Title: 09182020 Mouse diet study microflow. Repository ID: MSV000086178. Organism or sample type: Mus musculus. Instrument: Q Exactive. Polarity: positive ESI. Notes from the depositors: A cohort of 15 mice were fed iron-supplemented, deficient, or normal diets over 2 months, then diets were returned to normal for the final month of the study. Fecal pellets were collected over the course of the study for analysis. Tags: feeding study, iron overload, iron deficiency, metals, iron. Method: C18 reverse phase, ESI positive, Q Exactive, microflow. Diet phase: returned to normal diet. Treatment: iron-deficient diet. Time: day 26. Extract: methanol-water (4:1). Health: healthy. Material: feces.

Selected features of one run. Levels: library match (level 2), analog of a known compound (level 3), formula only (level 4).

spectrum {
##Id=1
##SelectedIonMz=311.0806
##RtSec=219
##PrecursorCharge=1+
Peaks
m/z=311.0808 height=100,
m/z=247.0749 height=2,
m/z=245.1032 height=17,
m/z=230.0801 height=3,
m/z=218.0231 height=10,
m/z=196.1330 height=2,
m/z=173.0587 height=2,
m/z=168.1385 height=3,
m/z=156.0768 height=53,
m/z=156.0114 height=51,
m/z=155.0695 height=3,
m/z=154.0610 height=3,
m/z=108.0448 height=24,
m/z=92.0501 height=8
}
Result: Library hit: Sulfadimethoxine; C12H14N4O4S; [M+H]+; COc1cc(NS(=O)(=O)c2ccc(N)cc2)nc(OC)n1. Class: Benzenoids > Benzene and substituted derivatives.
Annotated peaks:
m/z 311.0808 precursor
m/z 245.1032 C12H13N4O2+
m/z 218.0231 C6H8N3O4S+ (*S(=O)(=O)Nc1cc(OC)nc(OC)n1)
m/z 156.0768 C6H10N3O2+ (*Nc1cc(OC)nc(OC)n1)
m/z 156.0114 C6H6NO2S+ (*S(=O)(=O)c1ccc(N)cc1)
m/z 154.0610 C6H8N3O2+ (*Nc1cc(OC)nc(OC)n1)
m/z 108.0448 C6H6NO+
m/z 92.0501 C6H6N+ (*c1ccc(N)cc1)

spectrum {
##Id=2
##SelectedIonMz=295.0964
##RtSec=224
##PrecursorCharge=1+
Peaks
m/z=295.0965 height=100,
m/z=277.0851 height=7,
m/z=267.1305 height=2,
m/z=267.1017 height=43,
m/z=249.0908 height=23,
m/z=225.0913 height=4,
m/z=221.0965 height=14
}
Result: Ion formula C18H15O4+; adduct and structure open. (p = 1.00).
Annotated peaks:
m/z 295.0965 precursor
m/z 267.1017 C17H15O3+
m/z 249.0908 C17H13O2+
m/z 225.0913 C15H13O2+
m/z 221.0965 C16H13O+

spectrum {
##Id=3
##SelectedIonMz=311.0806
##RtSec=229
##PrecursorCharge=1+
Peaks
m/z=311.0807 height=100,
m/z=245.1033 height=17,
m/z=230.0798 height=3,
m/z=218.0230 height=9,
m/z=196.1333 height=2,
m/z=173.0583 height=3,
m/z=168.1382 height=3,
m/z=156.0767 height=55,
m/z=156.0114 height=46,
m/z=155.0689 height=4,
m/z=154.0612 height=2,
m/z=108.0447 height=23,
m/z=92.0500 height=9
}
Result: [M+H]+ of Sulfadimethoxine (C12H14N4O4S); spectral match. c1c(NS(=O)(=O)c2ccc(N)cc2)nc(OC)nc1OC. Class: Benzenoids > Benzene and substituted derivatives.
Annotated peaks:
m/z 311.0807 precursor
m/z 245.1033 C12H13N4O2+
m/z 218.0230 C6H8N3O4S+ (*S(=O)(=O)Nc1cc(OC)nc(OC)n1)
m/z 156.0767 C6H10N3O2+ (*Nc1cc(OC)nc(OC)n1)
m/z 156.0114 C6H6NO2S+ (*S(=O)(=O)c1ccc(N)cc1)
m/z 154.0612 C6H8N3O2+ (*Nc1cc(OC)nc(OC)n1)
m/z 108.0447 C6H6NO+
m/z 92.0500 C6H6N+ (*c1ccc(N)cc1)

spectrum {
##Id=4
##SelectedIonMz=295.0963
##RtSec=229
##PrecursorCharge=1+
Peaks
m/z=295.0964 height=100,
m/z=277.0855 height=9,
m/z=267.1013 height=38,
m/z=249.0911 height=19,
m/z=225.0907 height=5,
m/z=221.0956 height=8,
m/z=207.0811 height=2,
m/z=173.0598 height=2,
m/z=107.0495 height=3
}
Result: Ion formula C18H15O4+; adduct and structure open. (p = 1.00).
Annotated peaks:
m/z 295.0964 precursor
m/z 277.0855 C18H13O3+
m/z 267.1013 C17H15O3+
m/z 249.0911 C17H13O2+
m/z 225.0907 C15H13O2+
m/z 221.0956 C16H13O+
m/z 207.0811 C15H11O+
m/z 173.0598 C11H9O2+
m/z 107.0495 C7H7O+

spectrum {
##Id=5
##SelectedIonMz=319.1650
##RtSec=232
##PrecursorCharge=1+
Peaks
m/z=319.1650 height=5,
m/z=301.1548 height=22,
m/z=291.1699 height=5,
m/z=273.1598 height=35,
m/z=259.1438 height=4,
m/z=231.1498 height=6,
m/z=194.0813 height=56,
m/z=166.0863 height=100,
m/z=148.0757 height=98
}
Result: Likely formula C17H22N2O4 ([M+H]+, ion C17H23N2O4+). (p = 0.95).
Annotated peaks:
m/z 319.1650 precursor
m/z 301.1548 C17H21N2O3+
m/z 291.1699 C16H23N2O3+
m/z 273.1598 C16H21N2O2+
m/z 259.1438 C15H19N2O2+
m/z 231.1498 C14H19N2O+
m/z 194.0813 C10H12NO3+
m/z 166.0863 C9H12NO2+
m/z 148.0757 C9H10NO+

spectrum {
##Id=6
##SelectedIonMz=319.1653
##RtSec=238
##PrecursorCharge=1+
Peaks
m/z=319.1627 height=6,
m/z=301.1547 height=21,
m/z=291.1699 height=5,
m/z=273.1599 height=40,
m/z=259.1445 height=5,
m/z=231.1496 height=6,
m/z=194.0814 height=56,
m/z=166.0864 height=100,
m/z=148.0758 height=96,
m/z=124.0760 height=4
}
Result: Likely formula C17H22N2O4 ([M+H]+, ion C17H23N2O4+). (p = 0.95).
Annotated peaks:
m/z 319.1627 precursor
m/z 301.1547 C17H21N2O3+
m/z 291.1699 C16H23N2O3+
m/z 273.1599 C16H21N2O2+
m/z 259.1445 C15H19N2O2+
m/z 231.1496 C14H19N2O+
m/z 194.0814 C10H12NO3+
m/z 166.0864 C9H12NO2+
m/z 148.0758 C9H10NO+
m/z 124.0760 C7H10NO+

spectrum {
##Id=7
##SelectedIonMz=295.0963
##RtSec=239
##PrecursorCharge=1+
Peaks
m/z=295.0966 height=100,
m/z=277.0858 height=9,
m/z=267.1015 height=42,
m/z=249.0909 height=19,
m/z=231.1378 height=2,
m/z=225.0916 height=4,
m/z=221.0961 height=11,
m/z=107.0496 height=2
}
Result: Ion formula C18H15O4+; adduct and structure open. (p = 1.00).
Annotated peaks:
m/z 295.0966 precursor
m/z 277.0858 C18H13O3+
m/z 267.1015 C17H15O3+
m/z 249.0909 C17H13O2+
m/z 225.0916 C15H13O2+
m/z 221.0961 C16H13O+
m/z 107.0496 C7H7O+

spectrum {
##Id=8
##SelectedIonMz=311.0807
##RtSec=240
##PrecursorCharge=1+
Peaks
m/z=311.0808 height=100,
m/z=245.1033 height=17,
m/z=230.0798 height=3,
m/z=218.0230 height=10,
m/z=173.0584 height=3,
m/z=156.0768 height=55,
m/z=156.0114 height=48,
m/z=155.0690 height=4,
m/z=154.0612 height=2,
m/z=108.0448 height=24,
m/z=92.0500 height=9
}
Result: Neutral formula C12H14N4O4S ([M+H]+); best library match Sulfadimethoxine, SMILES COc1cc(NS(=O)(=O)c2ccc(N)cc2)nc(OC)n1.
Annotated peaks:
m/z 311.0808 precursor
m/z 245.1033 C12H13N4O2+
m/z 218.0230 C6H8N3O4S+ (*S(=O)(=O)Nc1cc(OC)nc(OC)n1)
m/z 156.0768 C6H10N3O2+ (*Nc1cc(OC)nc(OC)n1)
m/z 156.0114 C6H6NO2S+ (*S(=O)(=O)c1ccc(N)cc1)
m/z 154.0612 C6H8N3O2+ (*Nc1cc(OC)nc(OC)n1)
m/z 108.0448 C6H6NO+
m/z 92.0500 C6H6N+ (*c1ccc(N)cc1)

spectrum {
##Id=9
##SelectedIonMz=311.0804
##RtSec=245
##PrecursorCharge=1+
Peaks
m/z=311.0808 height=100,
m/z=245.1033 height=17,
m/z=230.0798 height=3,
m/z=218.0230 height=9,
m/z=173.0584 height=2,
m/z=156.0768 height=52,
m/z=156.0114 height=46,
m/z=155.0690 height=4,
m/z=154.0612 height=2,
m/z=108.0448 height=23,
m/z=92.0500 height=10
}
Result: Neutral formula C12H14N4O4S ([M+H]+); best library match Sulfadimethoxine, SMILES COc1cc(NS(=O)(=O)c2ccc(N)cc2)nc(OC)n1. Class: Benzenoids > Benzene and substituted derivatives.
Annotated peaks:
m/z 311.0808 precursor
m/z 245.1033 C12H13N4O2+
m/z 218.0230 C6H8N3O4S+ (*S(=O)(=O)Nc1cc(OC)nc(OC)n1)
m/z 156.0768 C6H10N3O2+ (*Nc1cc(OC)nc(OC)n1)
m/z 156.0114 C6H6NO2S+ (*S(=O)(=O)c1ccc(N)cc1)
m/z 154.0612 C6H8N3O2+ (*Nc1cc(OC)nc(OC)n1)
m/z 108.0448 C6H6NO+
m/z 92.0500 C6H6N+ (*c1ccc(N)cc1)

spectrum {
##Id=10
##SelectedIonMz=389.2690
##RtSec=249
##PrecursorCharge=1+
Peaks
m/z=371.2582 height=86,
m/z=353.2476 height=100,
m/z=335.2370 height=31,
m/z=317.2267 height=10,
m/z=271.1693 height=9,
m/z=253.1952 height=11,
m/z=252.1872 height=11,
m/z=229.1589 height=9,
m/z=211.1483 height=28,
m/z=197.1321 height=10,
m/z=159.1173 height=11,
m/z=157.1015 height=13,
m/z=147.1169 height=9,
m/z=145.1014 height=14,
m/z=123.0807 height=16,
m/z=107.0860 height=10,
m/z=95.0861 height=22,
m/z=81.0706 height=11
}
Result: Ion formula C24H37O4+; adduct and structure open. Class: Steroids and steroid derivatives. (p = 1.00).
Annotated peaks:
m/z 371.2582 C24H35O3+
m/z 353.2476 C24H33O2+
m/z 335.2370 C24H31O+
m/z 317.2267 C24H29+
m/z 271.1693 C18H23O2+
m/z 253.1952 C19H25+
m/z 252.1872 C19H24+•
m/z 229.1589 C16H21O+
m/z 211.1483 C16H19+
m/z 197.1321 C15H17+
m/z 159.1173 C12H15+
m/z 157.1015 C12H13+
m/z 147.1169 C11H15+
m/z 145.1014 C11H13+
m/z 123.0807 C8H11O+
m/z 107.0860 C8H11+
m/z 95.0861 C7H11+
m/z 81.0706 C6H9+

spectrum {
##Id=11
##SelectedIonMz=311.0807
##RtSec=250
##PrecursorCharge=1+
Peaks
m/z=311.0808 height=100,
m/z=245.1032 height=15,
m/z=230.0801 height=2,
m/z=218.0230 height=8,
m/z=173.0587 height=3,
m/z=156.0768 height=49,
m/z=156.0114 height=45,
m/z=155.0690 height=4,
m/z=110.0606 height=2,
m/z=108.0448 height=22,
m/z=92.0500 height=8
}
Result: C12H14N4O4S, seen as [M+H]+. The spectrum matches Sulfadimethoxine, COc1cc(NS(=O)(=O)c2ccc(N)cc2)nc(OC)n1 (MSI level 2).
Annotated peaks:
m/z 311.0808 precursor
m/z 245.1032 C12H13N4O2+
m/z 218.0230 C6H8N3O4S+ (*S(=O)(=O)Nc1cc(OC)nc(OC)n1)
m/z 156.0768 C6H10N3O2+ (*Nc1cc(OC)nc(OC)n1)
m/z 156.0114 C6H6NO2S+ (*S(=O)(=O)c1ccc(N)cc1)
m/z 110.0606 C6H8NO+
m/z 108.0448 C6H6NO+
m/z 92.0500 C6H6N+ (*c1ccc(N)cc1)

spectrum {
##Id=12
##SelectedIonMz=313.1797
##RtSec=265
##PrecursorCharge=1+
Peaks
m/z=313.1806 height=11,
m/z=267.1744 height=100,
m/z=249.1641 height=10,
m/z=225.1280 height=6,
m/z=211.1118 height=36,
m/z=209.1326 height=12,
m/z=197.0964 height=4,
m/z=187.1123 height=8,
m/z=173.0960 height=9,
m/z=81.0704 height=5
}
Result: Ion formula C20H25O3+; adduct and structure open. (p = 1.00).
Annotated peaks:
m/z 313.1806 precursor
m/z 267.1744 C19H23O+
m/z 249.1641 C19H21+
m/z 225.1280 C16H17O+
m/z 211.1118 C15H15O+
m/z 209.1326 C16H17+
m/z 197.0964 C14H13O+
m/z 187.1123 C13H15O+
m/z 173.0960 C12H13O+
m/z 81.0704 C6H9+

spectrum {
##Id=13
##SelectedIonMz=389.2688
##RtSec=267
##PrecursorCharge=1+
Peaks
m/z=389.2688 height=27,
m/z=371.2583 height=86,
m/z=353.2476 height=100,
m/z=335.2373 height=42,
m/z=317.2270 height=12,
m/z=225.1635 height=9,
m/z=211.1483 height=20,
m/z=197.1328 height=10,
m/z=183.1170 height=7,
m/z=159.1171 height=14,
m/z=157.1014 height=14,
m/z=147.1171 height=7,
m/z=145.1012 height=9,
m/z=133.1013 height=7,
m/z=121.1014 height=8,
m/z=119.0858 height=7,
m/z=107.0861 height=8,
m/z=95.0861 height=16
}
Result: Ion formula C24H37O4+; adduct and structure open. (p = 1.00).
Annotated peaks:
m/z 389.2688 precursor
m/z 371.2583 C24H35O3+
m/z 353.2476 C24H33O2+
m/z 335.2373 C24H31O+
m/z 317.2270 C24H29+
m/z 225.1635 C17H21+
m/z 211.1483 C16H19+
m/z 197.1328 C15H17+
m/z 183.1170 C14H15+
m/z 159.1171 C12H15+
m/z 157.1014 C12H13+
m/z 147.1171 C11H15+
m/z 145.1012 C11H13+
m/z 133.1013 C10H13+
m/z 119.0858 C9H11+
m/z 107.0861 C8H11+
m/z 95.0861 C7H11+

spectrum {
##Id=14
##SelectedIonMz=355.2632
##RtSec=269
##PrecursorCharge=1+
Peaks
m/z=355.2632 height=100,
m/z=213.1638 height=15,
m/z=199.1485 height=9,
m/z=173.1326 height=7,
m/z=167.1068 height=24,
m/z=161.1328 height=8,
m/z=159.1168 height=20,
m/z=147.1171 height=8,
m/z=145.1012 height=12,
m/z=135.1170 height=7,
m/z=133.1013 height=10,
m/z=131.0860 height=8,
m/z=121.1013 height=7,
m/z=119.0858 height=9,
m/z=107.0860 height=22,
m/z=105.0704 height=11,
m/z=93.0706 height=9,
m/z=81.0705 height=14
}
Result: Ion formula C24H35O2+; adduct and structure open. Class: Steroids and steroid derivatives. (p = 1.00).
Annotated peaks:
m/z 355.2632 precursor
m/z 213.1638 C16H21+
m/z 199.1485 C15H19+
m/z 173.1326 C13H17+
m/z 167.1068 C10H15O2+
m/z 161.1328 C12H17+
m/z 159.1168 C12H15+
m/z 147.1171 C11H15+
m/z 145.1012 C11H13+
m/z 133.1013 C10H13+
m/z 131.0860 C10H11+
m/z 119.0858 C9H11+
m/z 107.0860 C8H11+
m/z 105.0704 C8H9+
m/z 93.0706 C7H9+
m/z 81.0705 C6H9+

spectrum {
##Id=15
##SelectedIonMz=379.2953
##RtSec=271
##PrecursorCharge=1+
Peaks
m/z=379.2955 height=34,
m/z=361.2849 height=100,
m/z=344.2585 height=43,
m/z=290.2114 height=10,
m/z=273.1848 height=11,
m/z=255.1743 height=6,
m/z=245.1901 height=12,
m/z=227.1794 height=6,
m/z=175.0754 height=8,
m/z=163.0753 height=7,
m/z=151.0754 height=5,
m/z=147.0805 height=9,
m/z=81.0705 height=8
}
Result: Likely formula C22H38N2O3 ([M+H]+, ion C22H39N2O3+). (p = 0.91).
Annotated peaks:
m/z 379.2955 precursor
m/z 361.2849 C22H37N2O2+
m/z 344.2585 C22H34NO2+
m/z 290.2114 C18H28NO2+
m/z 245.1901 C17H25O+
m/z 175.0754 C11H11O2+
m/z 163.0753 C10H11O2+
m/z 151.0754 C9H11O2+
m/z 147.0805 C10H11O+
m/z 81.0705 C6H9+

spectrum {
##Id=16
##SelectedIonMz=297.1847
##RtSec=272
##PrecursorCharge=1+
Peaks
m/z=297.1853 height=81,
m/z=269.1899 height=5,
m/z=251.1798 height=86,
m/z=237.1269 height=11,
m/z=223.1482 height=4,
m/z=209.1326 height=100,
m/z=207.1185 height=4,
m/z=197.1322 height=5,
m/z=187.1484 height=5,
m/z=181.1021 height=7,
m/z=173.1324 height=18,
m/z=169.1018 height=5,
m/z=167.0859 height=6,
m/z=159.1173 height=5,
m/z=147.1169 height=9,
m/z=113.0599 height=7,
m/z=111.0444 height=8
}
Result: Likely formula C20H24O2 ([M+H]+, ion C20H25O2+). (p = 0.93).
Annotated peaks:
m/z 297.1853 precursor
m/z 269.1899 C19H25O+
m/z 251.1798 C19H23+
m/z 237.1269 C17H17O+
m/z 223.1482 C17H19+
m/z 209.1326 C16H17+
m/z 197.1322 C15H17+
m/z 187.1484 C14H19+
m/z 181.1021 C14H13+
m/z 173.1324 C13H17+
m/z 169.1018 C13H13+
m/z 167.0859 C13H11+
m/z 159.1173 C12H15+
m/z 147.1169 C11H15+
m/z 113.0599 C6H9O2+
m/z 111.0444 C6H7O2+
Ranked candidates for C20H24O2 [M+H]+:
CC(C)c1ccc2c(c1)CCC1C3=C(CCC21C)C(=O)OC3, p=0.44
other, p=0.56

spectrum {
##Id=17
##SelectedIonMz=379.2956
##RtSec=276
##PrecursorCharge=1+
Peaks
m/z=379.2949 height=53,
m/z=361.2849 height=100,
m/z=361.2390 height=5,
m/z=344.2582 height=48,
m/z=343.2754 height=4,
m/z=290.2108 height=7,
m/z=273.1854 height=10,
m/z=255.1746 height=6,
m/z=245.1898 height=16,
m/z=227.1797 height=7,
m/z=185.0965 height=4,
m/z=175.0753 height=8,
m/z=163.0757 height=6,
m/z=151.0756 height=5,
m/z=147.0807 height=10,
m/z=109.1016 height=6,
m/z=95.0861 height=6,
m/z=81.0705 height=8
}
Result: Likely formula C22H38N2O3 ([M+H]+, ion C22H39N2O3+). (p = 0.90).
Annotated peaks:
m/z 379.2949 precursor
m/z 361.2849 C22H37N2O2+
m/z 344.2582 C22H34NO2+
m/z 343.2754 C22H35N2O+
m/z 245.1898 C17H25O+
m/z 185.0965 C13H13O+
m/z 175.0753 C11H11O2+
m/z 163.0757 C10H11O2+
m/z 151.0756 C9H11O2+
m/z 147.0807 C10H11O+
m/z 109.1016 C8H13+
m/z 95.0861 C7H11+
m/z 81.0705 C6H9+

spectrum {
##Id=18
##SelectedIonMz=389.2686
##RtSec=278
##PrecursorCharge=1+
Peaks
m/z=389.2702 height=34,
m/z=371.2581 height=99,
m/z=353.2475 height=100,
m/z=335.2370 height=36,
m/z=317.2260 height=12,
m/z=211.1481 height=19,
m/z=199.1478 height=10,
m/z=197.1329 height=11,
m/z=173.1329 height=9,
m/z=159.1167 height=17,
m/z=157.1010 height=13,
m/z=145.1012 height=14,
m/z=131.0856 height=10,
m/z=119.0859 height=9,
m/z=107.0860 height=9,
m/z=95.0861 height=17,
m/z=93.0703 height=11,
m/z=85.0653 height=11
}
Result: Ion formula C24H37O4+; adduct and structure open. Class: Steroids and steroid derivatives. (p = 1.00).
Annotated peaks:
m/z 389.2702 precursor
m/z 371.2581 C24H35O3+
m/z 353.2475 C24H33O2+
m/z 335.2370 C24H31O+
m/z 211.1481 C16H19+
m/z 199.1478 C15H19+
m/z 197.1329 C15H17+
m/z 173.1329 C13H17+
m/z 159.1167 C12H15+
m/z 157.1010 C12H13+
m/z 145.1012 C11H13+
m/z 131.0856 C10H11+
m/z 119.0859 C9H11+
m/z 107.0860 C8H11+
m/z 95.0861 C7H11+
m/z 93.0703 C7H9+
m/z 85.0653 C5H9O+

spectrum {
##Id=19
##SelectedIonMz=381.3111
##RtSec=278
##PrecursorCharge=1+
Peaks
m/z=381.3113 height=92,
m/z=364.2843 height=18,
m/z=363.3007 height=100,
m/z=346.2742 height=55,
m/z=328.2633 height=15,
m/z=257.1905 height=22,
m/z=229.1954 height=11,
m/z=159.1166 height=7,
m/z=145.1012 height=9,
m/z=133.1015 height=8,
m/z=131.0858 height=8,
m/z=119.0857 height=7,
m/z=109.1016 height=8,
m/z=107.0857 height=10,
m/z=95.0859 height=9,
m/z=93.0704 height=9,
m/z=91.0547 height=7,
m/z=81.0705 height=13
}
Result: Likely formula C22H40N2O3 ([M+H]+, ion C22H41N2O3+). (p = 0.81).
Annotated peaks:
m/z 381.3113 precursor
m/z 364.2843 C22H38NO3+
m/z 363.3007 C22H39N2O2+
m/z 346.2742 C22H36NO2+
m/z 328.2633 C22H34NO+
m/z 159.1166 C12H15+
m/z 145.1012 C11H13+
m/z 133.1015 C10H13+
m/z 131.0858 C10H11+
m/z 119.0857 C9H11+
m/z 109.1016 C8H13+
m/z 107.0857 C8H11+
m/z 95.0859 C7H11+
m/z 93.0704 C7H9+
m/z 91.0547 C7H7+
m/z 81.0705 C6H9+
Ranked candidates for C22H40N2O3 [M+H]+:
CCCCCC(O)C=CC1CCC(=O)C1CCCCC(=O)NCCCCN (in silico), p=0.13
other, p=0.87

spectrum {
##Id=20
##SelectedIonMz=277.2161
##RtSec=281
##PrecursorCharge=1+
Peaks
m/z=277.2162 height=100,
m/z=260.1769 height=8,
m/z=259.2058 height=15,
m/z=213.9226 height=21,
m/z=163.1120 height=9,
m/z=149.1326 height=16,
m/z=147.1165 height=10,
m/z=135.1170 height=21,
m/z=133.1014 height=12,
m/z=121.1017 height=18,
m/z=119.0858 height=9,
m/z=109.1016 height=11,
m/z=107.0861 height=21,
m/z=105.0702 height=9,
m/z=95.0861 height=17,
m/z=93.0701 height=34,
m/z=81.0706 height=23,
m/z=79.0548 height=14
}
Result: Ion formula C18H29O2+; adduct and structure open. (p = 1.00).
Annotated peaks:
m/z 277.2162 precursor
m/z 259.2058 C18H27O+
m/z 163.1120 C11H15O+
m/z 149.1326 C11H17+
m/z 147.1165 C11H15+
m/z 133.1014 C10H13+
m/z 119.0858 C9H11+
m/z 109.1016 C8H13+
m/z 107.0861 C8H11+
m/z 105.0702 C8H9+
m/z 95.0861 C7H11+
m/z 93.0701 C7H9+
m/z 81.0706 C6H9+
m/z 79.0548 C6H7+

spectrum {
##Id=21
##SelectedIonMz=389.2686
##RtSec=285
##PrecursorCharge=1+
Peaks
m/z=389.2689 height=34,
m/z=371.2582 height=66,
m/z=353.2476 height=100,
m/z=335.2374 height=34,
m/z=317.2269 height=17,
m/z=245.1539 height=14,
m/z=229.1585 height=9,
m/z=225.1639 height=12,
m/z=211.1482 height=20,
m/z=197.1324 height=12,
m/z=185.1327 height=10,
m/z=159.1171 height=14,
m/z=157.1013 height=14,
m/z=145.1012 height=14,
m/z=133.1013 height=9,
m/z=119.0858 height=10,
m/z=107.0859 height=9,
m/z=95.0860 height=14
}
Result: Ion formula C24H37O4+; adduct and structure open. Class: Steroids and steroid derivatives. (p = 1.00).
Annotated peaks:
m/z 389.2689 precursor
m/z 371.2582 C24H35O3+
m/z 353.2476 C24H33O2+
m/z 335.2374 C24H31O+
m/z 317.2269 C24H29+
m/z 245.1539 C16H21O2+
m/z 229.1585 C16H21O+
m/z 225.1639 C17H21+
m/z 211.1482 C16H19+
m/z 197.1324 C15H17+
m/z 185.1327 C14H17+
m/z 159.1171 C12H15+
m/z 157.1013 C12H13+
m/z 145.1012 C11H13+
m/z 133.1013 C10H13+
m/z 119.0858 C9H11+
m/z 107.0859 C8H11+
m/z 95.0860 C7H11+

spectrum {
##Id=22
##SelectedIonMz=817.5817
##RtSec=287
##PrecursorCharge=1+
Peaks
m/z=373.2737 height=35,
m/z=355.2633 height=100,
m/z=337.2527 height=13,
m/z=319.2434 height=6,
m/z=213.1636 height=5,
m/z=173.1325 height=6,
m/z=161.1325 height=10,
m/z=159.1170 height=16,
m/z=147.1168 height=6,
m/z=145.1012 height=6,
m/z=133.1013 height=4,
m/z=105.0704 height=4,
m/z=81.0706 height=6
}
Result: Ion formula C48H81O10+; adduct and structure open. (p = 1.00).
Annotated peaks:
m/z 373.2737 C24H37O3+
m/z 355.2633 C24H35O2+
m/z 337.2527 C24H33O+
m/z 319.2434 C24H31+
m/z 213.1636 C16H21+
m/z 173.1325 C13H17+
m/z 161.1325 C12H17+
m/z 159.1170 C12H15+
m/z 147.1168 C11H15+
m/z 145.1012 C11H13+
m/z 133.1013 C10H13+
m/z 105.0704 C8H9+
m/z 81.0706 C6H9+
Ranked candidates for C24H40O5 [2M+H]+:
Muricholic acid, CC(CCC(=O)O)C1CCC2C3C(O)C(O)C4CC(O)CCC4(C)C3CCC12C, p=0.30
other, p=0.70

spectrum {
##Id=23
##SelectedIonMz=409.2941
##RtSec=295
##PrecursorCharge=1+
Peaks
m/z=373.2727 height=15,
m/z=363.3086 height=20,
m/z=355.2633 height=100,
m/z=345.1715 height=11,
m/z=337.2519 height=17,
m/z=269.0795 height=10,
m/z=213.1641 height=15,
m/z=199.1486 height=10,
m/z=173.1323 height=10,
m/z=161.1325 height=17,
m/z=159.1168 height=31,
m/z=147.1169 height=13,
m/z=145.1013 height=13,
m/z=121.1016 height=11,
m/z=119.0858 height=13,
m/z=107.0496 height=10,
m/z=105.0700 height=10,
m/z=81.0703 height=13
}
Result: Level 3: C24H40O5 | [M+H]+ | Muricholic acid or isomer | OC(=O)CCC(C)C1CCC2C3C(O)C(O)C4CC(O)CCC4(C)C3CCC12C Could also be cholic acid (CC(CCC(=O)O)C1CCC2C3C(O)CC4CC(O)CCC4(C)C3CC(O)C12C).
Annotated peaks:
m/z 355.2633 C24H35O2+
m/z 213.1641 C16H21+
m/z 199.1486 C15H19+
m/z 173.1323 C13H17+
m/z 161.1325 C12H17+
m/z 159.1168 C12H15+
m/z 147.1169 C11H15+
m/z 145.1013 C11H13+
m/z 119.0858 C9H11+
m/z 105.0700 C8H9+
m/z 81.0703 C6H9+

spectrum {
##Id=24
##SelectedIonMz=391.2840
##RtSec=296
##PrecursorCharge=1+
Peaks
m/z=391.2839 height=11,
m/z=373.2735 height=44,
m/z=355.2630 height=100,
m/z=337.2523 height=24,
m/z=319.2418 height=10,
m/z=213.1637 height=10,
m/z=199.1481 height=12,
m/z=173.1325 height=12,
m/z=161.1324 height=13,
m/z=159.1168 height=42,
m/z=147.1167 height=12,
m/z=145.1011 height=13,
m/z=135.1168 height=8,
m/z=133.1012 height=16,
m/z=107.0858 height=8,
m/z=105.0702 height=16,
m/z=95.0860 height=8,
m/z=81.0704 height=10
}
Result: Ion formula C24H39O4+; adduct and structure open. Class: Steroids and steroid derivatives. (p = 1.00).
Annotated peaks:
m/z 391.2839 precursor
m/z 373.2735 C24H37O3+
m/z 355.2630 C24H35O2+
m/z 337.2523 C24H33O+
m/z 319.2418 C24H31+
m/z 213.1637 C16H21+
m/z 199.1481 C15H19+
m/z 173.1325 C13H17+
m/z 161.1324 C12H17+
m/z 159.1168 C12H15+
m/z 147.1167 C11H15+
m/z 145.1011 C11H13+
m/z 133.1012 C10H13+
m/z 107.0858 C8H11+
m/z 105.0702 C8H9+
m/z 95.0860 C7H11+
m/z 81.0704 C6H9+

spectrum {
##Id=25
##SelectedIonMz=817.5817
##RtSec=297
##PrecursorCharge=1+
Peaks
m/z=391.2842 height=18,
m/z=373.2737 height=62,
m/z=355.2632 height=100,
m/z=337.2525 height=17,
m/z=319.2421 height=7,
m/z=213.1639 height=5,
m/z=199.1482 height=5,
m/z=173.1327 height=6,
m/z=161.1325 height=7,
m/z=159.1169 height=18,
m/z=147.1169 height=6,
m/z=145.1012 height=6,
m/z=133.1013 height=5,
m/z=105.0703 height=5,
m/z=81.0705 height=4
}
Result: Ion formula C48H81O10+; adduct and structure open. (p = 1.00).
Annotated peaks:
m/z 391.2842 C24H39O4+
m/z 373.2737 C24H37O3+
m/z 355.2632 C24H35O2+
m/z 337.2525 C24H33O+
m/z 319.2421 C24H31+
m/z 213.1639 C16H21+
m/z 199.1482 C15H19+
m/z 173.1327 C13H17+
m/z 161.1325 C12H17+
m/z 159.1169 C12H15+
m/z 147.1169 C11H15+
m/z 145.1012 C11H13+
m/z 133.1013 C10H13+
m/z 105.0703 C8H9+
m/z 81.0705 C6H9+
Ranked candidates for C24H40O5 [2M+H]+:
cholic acid, CC(CCC(=O)O)C1CCC2C3C(O)CC4CC(O)CCC4(C)C3CC(O)C12C, p=0.30
other, p=0.70

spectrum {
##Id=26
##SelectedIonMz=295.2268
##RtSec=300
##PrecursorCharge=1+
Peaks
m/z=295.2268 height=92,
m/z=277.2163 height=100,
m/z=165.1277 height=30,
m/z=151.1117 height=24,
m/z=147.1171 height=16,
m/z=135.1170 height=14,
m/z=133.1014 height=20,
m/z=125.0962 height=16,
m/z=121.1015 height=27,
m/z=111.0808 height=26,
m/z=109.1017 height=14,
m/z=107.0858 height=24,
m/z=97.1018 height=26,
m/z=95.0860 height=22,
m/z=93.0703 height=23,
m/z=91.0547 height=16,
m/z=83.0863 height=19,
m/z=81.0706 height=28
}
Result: Ion formula C18H31O3+; adduct and structure open. (p = 1.00).
Annotated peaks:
m/z 295.2268 precursor
m/z 277.2163 C18H29O2+
m/z 165.1277 C11H17O+
m/z 151.1117 C10H15O+
m/z 147.1171 C11H15+
m/z 133.1014 C10H13+
m/z 125.0962 C8H13O+
m/z 111.0808 C7H11O+
m/z 109.1017 C8H13+
m/z 107.0858 C8H11+
m/z 97.1018 C7H13+
m/z 95.0860 C7H11+
m/z 93.0703 C7H9+
m/z 91.0547 C7H7+
m/z 83.0863 C6H11+
m/z 81.0706 C6H9+

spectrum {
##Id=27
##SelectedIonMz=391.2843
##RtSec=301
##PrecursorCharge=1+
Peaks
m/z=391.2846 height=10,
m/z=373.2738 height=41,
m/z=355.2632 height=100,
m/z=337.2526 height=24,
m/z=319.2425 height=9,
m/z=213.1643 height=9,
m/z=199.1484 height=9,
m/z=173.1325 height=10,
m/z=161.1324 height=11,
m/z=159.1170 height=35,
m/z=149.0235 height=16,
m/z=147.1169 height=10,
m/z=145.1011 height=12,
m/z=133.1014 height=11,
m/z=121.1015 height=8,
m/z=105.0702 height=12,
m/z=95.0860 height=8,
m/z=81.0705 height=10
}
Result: Ion formula C24H39O4+; adduct and structure open. (p = 1.00).
Annotated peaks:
m/z 391.2846 precursor
m/z 373.2738 C24H37O3+
m/z 355.2632 C24H35O2+
m/z 337.2526 C24H33O+
m/z 319.2425 C24H31+
m/z 213.1643 C16H21+
m/z 199.1484 C15H19+
m/z 173.1325 C13H17+
m/z 161.1324 C12H17+
m/z 159.1170 C12H15+
m/z 149.0235 C8H5O3+
m/z 147.1169 C11H15+
m/z 145.1011 C11H13+
m/z 133.1014 C10H13+
m/z 105.0702 C8H9+
m/z 95.0860 C7H11+
m/z 81.0705 C6H9+

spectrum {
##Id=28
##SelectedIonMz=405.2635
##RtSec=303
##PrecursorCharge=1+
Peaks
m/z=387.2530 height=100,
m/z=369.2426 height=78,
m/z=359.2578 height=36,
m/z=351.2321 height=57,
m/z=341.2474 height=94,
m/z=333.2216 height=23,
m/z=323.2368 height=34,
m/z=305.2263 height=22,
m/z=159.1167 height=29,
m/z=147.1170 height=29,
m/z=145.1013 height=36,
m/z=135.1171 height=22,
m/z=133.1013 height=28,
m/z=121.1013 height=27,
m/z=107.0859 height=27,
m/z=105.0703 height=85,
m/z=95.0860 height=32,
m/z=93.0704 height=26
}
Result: Ion formula C24H37O5+; adduct and structure open. Class: Steroids and steroid derivatives. (p = 1.00).
Annotated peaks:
m/z 387.2530 C24H35O4+
m/z 369.2426 C24H33O3+
m/z 359.2578 C23H35O3+
m/z 351.2321 C24H31O2+
m/z 341.2474 C23H33O2+
m/z 333.2216 C24H29O+
m/z 323.2368 C23H31O+
m/z 305.2263 C23H29+
m/z 159.1167 C12H15+
m/z 147.1170 C11H15+
m/z 145.1013 C11H13+
m/z 133.1013 C10H13+
m/z 107.0859 C8H11+
m/z 105.0703 C8H9+
m/z 95.0860 C7H11+
m/z 93.0704 C7H9+

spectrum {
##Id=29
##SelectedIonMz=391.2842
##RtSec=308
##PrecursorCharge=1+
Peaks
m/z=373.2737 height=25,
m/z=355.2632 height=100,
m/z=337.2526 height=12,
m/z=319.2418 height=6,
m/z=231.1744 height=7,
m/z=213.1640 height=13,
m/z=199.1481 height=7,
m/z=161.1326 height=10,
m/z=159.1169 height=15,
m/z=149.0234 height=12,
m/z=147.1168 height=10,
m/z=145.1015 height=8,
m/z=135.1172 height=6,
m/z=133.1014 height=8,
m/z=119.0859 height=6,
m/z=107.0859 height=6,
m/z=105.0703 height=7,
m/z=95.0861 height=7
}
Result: Putatively cholic acid (C24H40O5, [M+H-H2O]+): CC(CCC(=O)O)C1CCC2C3C(O)CC4CC(O)CCC4(C)C3CC(O)C12C.
Annotated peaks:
m/z 373.2737 C24H37O3+
m/z 355.2632 C24H35O2+
m/z 337.2526 C24H33O+
m/z 319.2418 C24H31+
m/z 213.1640 C16H21+
m/z 199.1481 C15H19+
m/z 161.1326 C12H17+
m/z 159.1169 C12H15+
m/z 149.0234 C8H5O3+
m/z 147.1168 C11H15+
m/z 145.1015 C11H13+
m/z 133.1014 C10H13+
m/z 119.0859 C9H11+
m/z 107.0859 C8H11+
m/z 105.0703 C8H9+
m/z 95.0861 C7H11+
